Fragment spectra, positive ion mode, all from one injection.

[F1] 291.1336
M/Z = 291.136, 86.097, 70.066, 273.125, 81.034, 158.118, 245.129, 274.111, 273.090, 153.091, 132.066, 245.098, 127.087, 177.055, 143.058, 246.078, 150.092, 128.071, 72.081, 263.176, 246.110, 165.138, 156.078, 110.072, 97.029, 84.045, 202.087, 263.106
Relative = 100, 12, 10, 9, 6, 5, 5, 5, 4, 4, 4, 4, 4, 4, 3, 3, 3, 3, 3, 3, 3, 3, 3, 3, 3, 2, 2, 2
ann = precursor, C5H12N+, C4H8N+, C15H17N2O3+ (H2O lost), C5H5O+, -, C14H17N2O2+ (CH2O2 lost), -, -, C9H13O2+ (C6H6N2O2 lost), C5H10NO3+ (C10H9NO lost), -, C6H11N2O+ (C9H8O3 lost), C10H9O3+ (C5H10N2O lost), -, -, C9H12NO+ (C6H7NO3 lost), C6H10NO2+ (C9H9NO2 lost), C4H10N+, -, -, -, -, -, C5H5O2+ (C10H14N2O2 lost), C4H6NO+, C12H12NO2+ (C3H7NO2 lost), -
Annotation: Ion formula C15H19N2O4+; adduct and structure open. Estimated probability 0.96. It comes off at 415 s.

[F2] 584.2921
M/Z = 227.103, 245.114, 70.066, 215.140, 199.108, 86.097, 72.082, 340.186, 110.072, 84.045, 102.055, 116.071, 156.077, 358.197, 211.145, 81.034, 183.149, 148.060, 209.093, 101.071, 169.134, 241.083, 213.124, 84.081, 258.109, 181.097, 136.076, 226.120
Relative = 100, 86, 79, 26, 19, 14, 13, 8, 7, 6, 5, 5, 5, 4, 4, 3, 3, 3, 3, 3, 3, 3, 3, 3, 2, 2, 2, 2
ann = C10H15N2O4+, C10H17N2O5+, C4H8N+, C10H19N2O3+, C9H15N2O3+, C5H12N+, C4H10N+, -, C5H8N3+, C4H6NO+, C4H8NO2+, C5H10NO2+, C6H10N3O2+, -, -, -, -, -, -, -, -, -, -, -, -, -, -, -
Annotation: Ion C26H42N5O10+, likely [M+H]+ of C26H41N5O10; structure open. Class: Polypeptides. Estimated probability 0.95. It comes off at 414 s.

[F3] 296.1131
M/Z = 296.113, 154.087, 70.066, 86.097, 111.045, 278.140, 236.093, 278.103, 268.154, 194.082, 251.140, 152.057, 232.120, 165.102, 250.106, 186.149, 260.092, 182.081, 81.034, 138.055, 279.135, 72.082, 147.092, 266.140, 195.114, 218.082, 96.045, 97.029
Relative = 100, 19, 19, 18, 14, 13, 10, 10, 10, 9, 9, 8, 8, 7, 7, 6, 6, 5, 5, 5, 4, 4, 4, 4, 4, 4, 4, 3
ann = precursor, C8H12NO2+ (C6H6O4 lost), C4H8N+, C5H12N+, C6H7O2+ (C8H11NO4 lost), -, C12H14NO4+ (C2H4O2 lost), C14H16NO5+ (H2O lost), -, C10H12NO3+ (C4H6O3 lost), -, -, -, -, -, -, C14H14NO4+ (2 H2O lost), C9H12NO3+ (C5H6O3 lost), C5H5O+, C7H8NO2+ (C7H10O4 lost), -, C4H10N+, -, -, -, C12H12NO3+ (C2H6O3 lost), C5H6NO+, C5H5O2+ (C9H13NO4 lost)
Annotation: Ion formula C14H18NO6+; adduct and structure open. Estimated probability 0.92. It comes off at 414 s.

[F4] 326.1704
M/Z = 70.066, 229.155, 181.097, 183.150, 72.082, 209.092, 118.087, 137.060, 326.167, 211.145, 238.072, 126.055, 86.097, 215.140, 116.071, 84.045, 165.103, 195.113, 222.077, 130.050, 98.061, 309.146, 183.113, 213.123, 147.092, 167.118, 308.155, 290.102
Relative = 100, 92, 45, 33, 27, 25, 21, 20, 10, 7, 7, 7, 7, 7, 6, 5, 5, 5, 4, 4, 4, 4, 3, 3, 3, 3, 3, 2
ann = C4H8N+, C11H21N2O3+ (C4H3NO2 lost), C9H13N2O2+ (C6H11NO3 lost), C10H19N2O+ (C5H5NO4 lost), C4H10N+, C10H13N2O3+ (C5H11NO2 lost), C5H12NO2+, C8H9O2+ (C7H15N3O3 lost), -, C11H19N2O2+ (C4H5NO3 lost), C11H12NO5+ (C4H12N2 lost), C6H8NO2+, C5H12N+, C10H19N2O3+ (C5H5NO2 lost), C5H10NO2+, C4H6NO+, C9H13N2O+ (C6H11NO4 lost), C10H15N2O2+ (C5H9NO3 lost), C11H12NO4+ (C4H12N2O lost), C5H8NO3+ (C10H16N2O2 lost), C5H8NO+, -, -, -, -, -, -, -
Annotation: Ion C15H24N3O5+, likely [M+H]+ of C15H23N3O5; structure open. Estimated probability 0.71. It comes off at 415 s.
Chance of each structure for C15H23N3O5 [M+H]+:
- CC(C)C(NC(=O)C1CCCN1C(=O)C1CCC(=O)N1)C(=O)O (in silico) (10%)
- other (90%)

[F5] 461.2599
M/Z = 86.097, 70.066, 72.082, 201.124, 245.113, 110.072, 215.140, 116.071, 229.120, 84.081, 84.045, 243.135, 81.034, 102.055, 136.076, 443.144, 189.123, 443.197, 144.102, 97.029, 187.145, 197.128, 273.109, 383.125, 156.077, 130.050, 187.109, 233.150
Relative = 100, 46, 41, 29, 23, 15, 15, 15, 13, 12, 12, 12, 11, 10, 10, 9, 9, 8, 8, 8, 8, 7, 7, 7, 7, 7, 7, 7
ann = C5H12N+, C4H8N+, C4H10N+, C9H17N2O3+, -, C5H8N3+, C10H19N2O3+, C5H10NO2+, C10H17N2O4+, C5H10N+, C4H6NO+, C11H19N2O4+, C5H5O+, C4H8NO2+, C8H10NO+, -, -, -, C7H14NO2+, C5H5O2+, C9H19N2O2+, -, C11H17N2O6+ (C9H20N2O2 lost), -, C6H10N3O2+, C5H8NO3+, C8H15N2O3+, C10H21N2O4+
Annotation: Ion C20H37N4O8+, likely [M+H]+ of C20H36N4O8; structure open. Estimated probability 0.94. It comes off at 414 s.

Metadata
Source given for the study: cereal vinegar sediment (food)
Acquired on: Q Exactive HF-X
Sample metadata: material: cereal vinegar sediment; extract: 80% methanol; method: positive mode, HSS T3, Q Exactive HF-X
Title: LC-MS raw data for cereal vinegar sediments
